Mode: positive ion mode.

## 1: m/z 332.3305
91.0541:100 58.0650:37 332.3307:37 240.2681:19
Composition C23H42N+; not identified further. Class: Benzene and substituted derivatives. (p = 1.00). Retention time: 3.1 min. CE 50.
Assigned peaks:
332.3307: C23H42N+ precursor
240.2681: C16H34N+ (C7H8 lost)
91.0541: C7H7+
58.0650: C3H8N+

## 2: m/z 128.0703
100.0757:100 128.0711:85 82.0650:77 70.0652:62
Composition C6H10NO2+; not identified further. (p = 0.99). Retention time: 3.2 min. CE 50.
Ranked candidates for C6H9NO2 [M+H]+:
0.21 5,6,7,7a-tetrahydro-3H-pyrrolo[1,2-c][1,3]oxazol-1-one, O=C1OCN2CCCC12
0.79 something else
Assigned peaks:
128.0711: C6H10NO2+ precursor
100.0757: C5H10NO+ (CO lost)
82.0650: C5H8N+ (CH2O2 lost)
70.0652: C4H8N+ (C2H2O2 lost)

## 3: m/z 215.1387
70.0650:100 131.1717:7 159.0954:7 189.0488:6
Composition C10H19N2O3+; not identified further. Class: Carboxylic acids and derivatives. (p = 0.97). Retention time: 3.2 min. CE 50.
Assigned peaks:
70.0650: C4H8N+

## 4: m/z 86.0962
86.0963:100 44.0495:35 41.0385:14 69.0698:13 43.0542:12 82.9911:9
Composition C5H12N+; not identified further. Possibly formed in the source. (p = 1.00). Retention time: 3.0 min. CE 50.
Assigned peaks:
86.0963: C5H12N+ precursor
69.0698: C5H9+ (NH3 lost)
44.0495: C2H6N+ (C3H6 lost)
43.0542: C3H7+ (C2H5N lost)
41.0385: C3H5+ (C2H7N lost)

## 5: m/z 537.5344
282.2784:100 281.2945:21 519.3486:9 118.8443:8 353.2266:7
Composition C34H69N2O2+; not identified further. (p = 0.98). Retention time: 3.2 min. CE 50.
Ranked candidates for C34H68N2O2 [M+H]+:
0.26 N-[2-(hexadecanoylamino)ethyl]hexadecanamide, CCCCCCCCCCCCCCCC(=O)NCCNC(=O)CCCCCCCCCCCCCCC
0.05 2-hexyl-N-[2-(2-hexyldecanoylamino)ethyl]decanamide, CCCCCCCCC(CCCCCC)C(=O)NCCNC(=O)C(CCCCCC)CCCCCCCC
0.69 something else
Assigned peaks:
282.2784: C18H36NO+
281.2945: C18H37N2+

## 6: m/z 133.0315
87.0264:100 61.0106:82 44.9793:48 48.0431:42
Composition C5H9O2S+; not identified further. (p = 1.00). Retention time: 3.0 min. CE 50.
Assigned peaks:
87.0264: C4H7S+ (CH2O2 lost)
61.0106: C2H5S+ (C3H4O2 lost)
44.9793: CHS+ (C4H8O2 lost)

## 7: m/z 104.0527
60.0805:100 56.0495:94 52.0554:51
Composition C4H10NS+; not identified further. Possibly formed in the source. (p = 1.00). Retention time: 3.0 min. CE 50.
Assigned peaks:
60.0805: C3H10N+ (CS lost)
56.0495: C3H6N+ (CH4S lost)

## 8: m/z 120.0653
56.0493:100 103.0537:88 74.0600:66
Likely formula C4H9NO3 ([M+H]+, ion C4H10NO3+). Class: Carboxylic acids and derivatives. (p = 0.99). Retention time: 3.1 min. CE 50.
Ranked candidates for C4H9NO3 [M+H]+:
0.33 threonine, CC(O)C(N)C(=O)O
0.06 Homoserine, NC(CCO)C(=O)O
0.61 something else
Assigned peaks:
74.0600: C3H8NO+ (CH2O2 lost)
56.0493: C3H6N+ (CH2O2 + H2O lost)

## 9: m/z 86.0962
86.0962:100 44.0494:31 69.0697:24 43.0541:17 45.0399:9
Composition C5H12N+; not identified further. Possibly formed in the source. (p = 1.00). Retention time: 3.1 min. CE 50.
Assigned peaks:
86.0962: C5H12N+ precursor
69.0697: C5H9+ (NH3 lost)
44.0494: C2H6N+ (C3H6 lost)
43.0541: C3H7+ (C2H5N lost)

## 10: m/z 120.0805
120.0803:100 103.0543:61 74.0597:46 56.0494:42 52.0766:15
Composition C8H10N+; not identified further. (p = 0.98). Retention time: 3.1 min. CE 50.
Assigned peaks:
120.0803: C8H10N+ precursor
103.0543: C8H7+ (NH3 lost)
56.0494: C3H6N+ (C5H4 lost)

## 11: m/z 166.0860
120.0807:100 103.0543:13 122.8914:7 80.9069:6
Likely formula C9H11NO2 ([M+H]+, ion C9H12NO2+). (p = 0.92). Retention time: 3.0 min. CE 50.
Ranked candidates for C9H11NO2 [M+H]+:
0.26 Phenylalanine, NC(Cc1ccccc1)C(=O)O
0.03 Atrolactamide, CC(O)(C(N)=O)c1ccccc1
0.71 something else
Assigned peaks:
120.0807: C8H10N+ (CH2O2 lost)
103.0543: C8H7+ (CH5NO2 lost)

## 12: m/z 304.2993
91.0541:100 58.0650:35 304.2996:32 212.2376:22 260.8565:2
[M]+ of C21H38N: Benzododecinium, CCCCCCCCCCCC[N+](C)(C)Cc1ccccc1, or an isomer much like it. (p = 0.97). Retention time: 3.1 min. CE 50.
Ranked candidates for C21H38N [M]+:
0.97 Benzododecinium, CCCCCCCCCCCC[N+](C)(C)Cc1ccccc1
0.03 something else
Assigned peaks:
304.2996: C21H38N+ precursor
212.2376: C14H30N+ (C7H8 lost)
91.0541: C7H7+
58.0650: C3H8N+

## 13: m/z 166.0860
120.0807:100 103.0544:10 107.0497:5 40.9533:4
Phenylalanine, NC(Cc1ccccc1)C(=O)O; C9H11NO2, [M+H]+. No standard was run. Class: Carboxylic acids and derivatives. (p = 0.94). Retention time: 3.2 min. CE 50.
Ranked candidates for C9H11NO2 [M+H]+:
0.94 Phenylalanine, NC(Cc1ccccc1)C(=O)O
0.06 something else
Assigned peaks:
120.0807: C8H10N+ phenylalanine immonium
107.0497: C7H7O+ (C2H5NO lost)
103.0544: C8H7+ (CH5NO2 lost)

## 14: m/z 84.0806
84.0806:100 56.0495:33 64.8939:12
Composition C5H10N+; not identified further. (p = 1.00). Retention time: 3.1 min. CE 50.
Assigned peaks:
84.0806: C5H10N+ precursor
56.0495: C3H6N+ (C2H4 lost)

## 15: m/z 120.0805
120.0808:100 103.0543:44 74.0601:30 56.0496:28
Composition C8H10N+; not identified further. Possibly formed in the source. (p = 0.98). Retention time: 3.1 min. CE 50.
Assigned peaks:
120.0808: C8H10N+ precursor
103.0543: C8H7+ (NH3 lost)
56.0496: C3H6N+ (C5H4 lost)

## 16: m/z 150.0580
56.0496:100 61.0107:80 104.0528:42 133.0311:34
Methionine, CSCCC(N)C(=O)O; C5H11NO2S, [M+H]+. No standard was run. Class: Carboxylic acids and derivatives. (p = 0.91). Retention time: 3.0 min. CE 50.
Ranked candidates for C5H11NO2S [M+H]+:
0.91 Methionine, CSCCC(N)C(=O)O
0.09 something else
Assigned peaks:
133.0311: C5H9O2S+ (NH3 lost)
104.0528: C4H10NS+ (CH2O2 lost)
61.0107: C2H5S+ (C3H7NO2 lost)
56.0496: C3H6N+ (C2H6O2S lost)

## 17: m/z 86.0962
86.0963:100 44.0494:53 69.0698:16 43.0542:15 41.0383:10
Composition C5H12N+; not identified further. Possibly formed in the source. (p = 1.00). Retention time: 3.1 min. CE 50.
Assigned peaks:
86.0963: C5H12N+ precursor
69.0698: C5H9+ (NH3 lost)
44.0494: C2H6N+ (C3H6 lost)
43.0542: C3H7+ (C2H5N lost)
41.0383: C3H5+ (C2H7N lost)

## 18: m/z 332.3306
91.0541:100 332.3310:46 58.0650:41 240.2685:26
[M]+ of C23H42N: Benzyl-dimethyl-tetradecylammonium, CCCCCCCCCCCCCC[N+](C)(C)Cc1ccccc1, or an isomer much like it. Class: Benzene and substituted derivatives. (p = 0.97). Retention time: 2.9 min. CE 50.
Ranked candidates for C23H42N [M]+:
0.97 Benzyl-dimethyl-tetradecylammonium, CCCCCCCCCCCCCC[N+](C)(C)Cc1ccccc1
0.03 something else
Assigned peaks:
332.3310: C23H42N+ precursor
240.2685: C16H34N+ (C7H8 lost)
91.0541: C7H7+
58.0650: C3H8N+

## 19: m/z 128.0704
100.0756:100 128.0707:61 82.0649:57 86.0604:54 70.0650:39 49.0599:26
Likely formula C6H9NO2 ([M+H]+, ion C6H10NO2+). (p = 0.81). Retention time: 3.0 min. CE 50.
Assigned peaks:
128.0707: C6H10NO2+ precursor
100.0756: C5H10NO+ (CO lost)
86.0604: C4H8NO+ (C2H2O lost)
82.0649: C5H8N+ (CH2O2 lost)
70.0650: C4H8N+ (C2H2O2 lost)

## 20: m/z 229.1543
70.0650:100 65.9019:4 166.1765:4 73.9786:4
Composition C11H21N2O3+; not identified further. (p = 0.93). Retention time: 3.0 min. CE 50.
Assigned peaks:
70.0650: C4H8N+

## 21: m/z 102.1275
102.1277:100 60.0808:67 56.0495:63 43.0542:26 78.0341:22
Composition C6H16N+; not identified further. Class: Organonitrogen compounds. (p = 1.00). Retention time: 3.1 min. CE 50.
Assigned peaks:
102.1277: C6H16N+ precursor
60.0808: C3H10N+ (C3H6 lost)
43.0542: C3H7+ (C3H9N lost)

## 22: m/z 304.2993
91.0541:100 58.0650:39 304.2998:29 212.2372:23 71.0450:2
Composition C21H38N+; not identified further. Class: Benzene and substituted derivatives. (p = 1.00). Retention time: 3.2 min. CE 50.
Assigned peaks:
304.2998: C21H38N+ precursor
212.2372: C14H30N+ (C7H8 lost)
91.0541: C7H7+
58.0650: C3H8N+

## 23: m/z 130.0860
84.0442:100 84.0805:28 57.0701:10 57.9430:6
Composition C6H12NO2+; not identified further. (p = 1.00). Retention time: 3.0 min. CE 50.
Assigned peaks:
84.0805: C5H10N+ (CH2O2 lost)
84.0442: C4H6NO+ (C2H6O lost)
57.0701: C4H9+ (C2H3NO2 lost)

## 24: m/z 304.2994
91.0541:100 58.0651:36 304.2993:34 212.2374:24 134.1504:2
[M]+ of C21H38N: Benzododecinium, CCCCCCCCCCCC[N+](C)(C)Cc1ccccc1, or an isomer much like it. Class: Benzene and substituted derivatives. (p = 0.97). Retention time: 3.0 min. CE 50.
Ranked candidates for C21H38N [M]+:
0.97 Benzododecinium, CCCCCCCCCCCC[N+](C)(C)Cc1ccccc1
0.03 something else
Assigned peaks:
304.2993: C21H38N+ precursor
212.2374: C14H30N+ (C7H8 lost)
91.0541: C7H7+
58.0651: C3H8N+

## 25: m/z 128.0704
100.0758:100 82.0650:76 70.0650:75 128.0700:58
Composition C6H10NO2+; not identified further. (p = 0.99). Retention time: 3.0 min. CE 50.
Ranked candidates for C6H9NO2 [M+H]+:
0.21 5,6,7,7a-tetrahydro-3H-pyrrolo[1,2-c][1,3]oxazol-1-one, O=C1OCN2CCCC12
0.79 something else
Assigned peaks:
128.0700: C6H10NO2+ precursor
100.0758: C5H10NO+ (CO lost)
82.0650: C5H8N+ (CH2O2 lost)
70.0650: C4H8N+ (C2H2O2 lost)

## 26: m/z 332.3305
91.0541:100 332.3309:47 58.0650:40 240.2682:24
[M]+ of C23H42N: Benzyl-dimethyl-tetradecylammonium, CCCCCCCCCCCCCC[N+](C)(C)Cc1ccccc1, or an isomer much like it. Class: Benzene and substituted derivatives. (p = 0.97). Retention time: 3.2 min. CE 50.
Ranked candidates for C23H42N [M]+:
0.97 Benzyl-dimethyl-tetradecylammonium, CCCCCCCCCCCCCC[N+](C)(C)Cc1ccccc1
0.03 something else
Assigned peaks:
332.3309: C23H42N+ precursor
240.2682: C16H34N+ (C7H8 lost)
91.0541: C7H7+
58.0650: C3H8N+

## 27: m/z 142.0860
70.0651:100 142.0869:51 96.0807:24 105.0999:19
Composition C7H12NO2+; not identified further. (p = 0.99). Retention time: 3.1 min. CE 50.
Assigned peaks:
142.0869: C7H12NO2+ precursor
96.0807: C6H10N+ (CH2O2 lost)
70.0651: C4H8N+ (C3H4O2 lost)

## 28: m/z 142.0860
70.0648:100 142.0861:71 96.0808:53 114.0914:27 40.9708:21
Composition C7H12NO2+; not identified further. (p = 1.00). Retention time: 3.0 min. CE 50.
Ranked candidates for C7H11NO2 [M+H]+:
0.14 CC1OC(=O)C2CCCN12
0.86 something else
Assigned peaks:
142.0861: C7H12NO2+ precursor
114.0914: C6H12NO+ (CO lost)
96.0808: C6H10N+ (CH2O2 lost)
70.0648: C4H8N+ (C3H4O2 lost)

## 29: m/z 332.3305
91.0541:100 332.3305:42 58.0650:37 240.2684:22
[M]+ of C23H42N: Benzyl-dimethyl-tetradecylammonium, CCCCCCCCCCCCCC[N+](C)(C)Cc1ccccc1, or an isomer much like it. (p = 0.97). Retention time: 3.0 min. CE 50.
Ranked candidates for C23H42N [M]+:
0.97 Benzyl-dimethyl-tetradecylammonium, CCCCCCCCCCCCCC[N+](C)(C)Cc1ccccc1
0.03 something else
Assigned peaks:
332.3305: C23H42N+ precursor
240.2684: C16H34N+ (C7H8 lost)
91.0541: C7H7+
58.0650: C3H8N+

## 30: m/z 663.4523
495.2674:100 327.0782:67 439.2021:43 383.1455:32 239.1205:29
Composition C42H64O4P+; not identified further. Class: Organic phosphoric acids and derivatives. (p = 0.98). Retention time: 3.2 min. CE 50.
Ranked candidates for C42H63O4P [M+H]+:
0.18 Tris(2,4-di-tert-butylphenyl)phosphate, CC(C)(C)c1ccc(OP(=O)(Oc2ccc(C(C)(C)C)cc2C(C)(C)C)Oc2ccc(C(C)(C)C)cc2C(C)(C)C)c(C(C)(C)C)c1
0.03 tris[2-(2,4,4-trimethylpentan-2-yl)phenyl] phosphate, CC(C)(C)CC(C)(C)c1ccccc1OP(=O)(Oc1ccccc1C(C)(C)CC(C)(C)C)Oc1ccccc1C(C)(C)CC(C)(C)C
0.79 something else
Assigned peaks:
495.2674: C30H40O4P+
327.0782: C18H16O4P+

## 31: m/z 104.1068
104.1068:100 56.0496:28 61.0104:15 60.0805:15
Composition C5H14NO+; not identified further. Class: Organonitrogen compounds. (p = 0.98). Retention time: 3.0 min. CE 50.
Assigned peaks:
104.1068: C5H14NO+ precursor
60.0805: C3H10N+ (C2H4O lost)
56.0496: C3H6N+ (C2H8O lost)

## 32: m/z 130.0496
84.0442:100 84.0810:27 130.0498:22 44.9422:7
Composition C5H8NO3+; not identified further. (p = 1.00). Retention time: 3.0 min. CE 50.
Assigned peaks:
130.0498: C5H8NO3+ precursor
84.0442: C4H6NO+ (CH2O2 lost)

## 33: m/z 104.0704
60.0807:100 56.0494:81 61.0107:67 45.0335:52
Likely formula C4H9NO2 ([M+H]+, ion C4H10NO2+). (p = 0.97). Retention time: 3.1 min. CE 50.
Assigned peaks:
60.0807: C3H10N+ (CO2 lost)
56.0494: C3H6N+ (CH4O2 lost)
45.0335: C2H5O+ (C2H5NO lost)

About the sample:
MS platform: Thermo Orbitrap Exploris 240
Run type: blank
Sample metadata: material: Bacterial cells
Data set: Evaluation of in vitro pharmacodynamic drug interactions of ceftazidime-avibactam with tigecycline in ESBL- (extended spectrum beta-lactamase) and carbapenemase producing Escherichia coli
